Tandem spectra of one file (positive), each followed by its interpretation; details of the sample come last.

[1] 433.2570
strong (> 20 %): m/z 105.069 [C8H9+] 111.021 131.085 [C10H11+] 143.085 [C11H11+] 145.101 [C11H13+] 151.112 [C10H15O+] 157.101 [C12H13+] 159.116 187.111 [C13H15O+] 205.122 [C13H17O2+]
Result: The ion is C25H37O6+. tR 5.4 min.

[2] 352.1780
strong (> 20 %): m/z 112.039 [C5H6NO2+] 114.091 [C6H12NO+] 123.080 [C8H11O+] 124.003 124.076 [C7H10NO+] 125.060 [C7H9O2+] 140.034 [C6H6NO3+] 142.086 [C7H12NO2+] 184.097 [C9H14NO3+] 210.076 [C10H12NO4+]
Result: Ion C18H26NO6+, likely [M+H]+ of C18H25NO6; structure open. tR 7.0 min.
Chance of each structure for C18H25NO6 [M+H]+: Demethyl-harzianic acid, CCCC=CC=CC(O)=C1C(=O)NC(CC(O)(C(=O)O)C(C)C)C1=O (0.49) | something else (0.51)

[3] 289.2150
strong (> 20 %): m/z 289.216 [C19H29O2+ (precursor)]
weak (≤ 20 %): m/z 131.086 [C10H11+] 137.094 147.116 [C11H15+] 187.149 [C14H19+] 188.150 205.159 [C14H21O+ (C5H8O lost)] 217.192 252.079 271.206 [C19H27O+ (H2O lost)]
Result: The ion is C19H29O2+. tR 5.5 min.

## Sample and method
Species: Fungi
Instrument: Xevo G2-S QTof
This injection: setting: Brazilian Amazon; method: Xevo G2-S QTof
Study: Metabolomic data of Fungus from Brazilian amazon
Tags: Fungi, Amazon, Brazil
Accession: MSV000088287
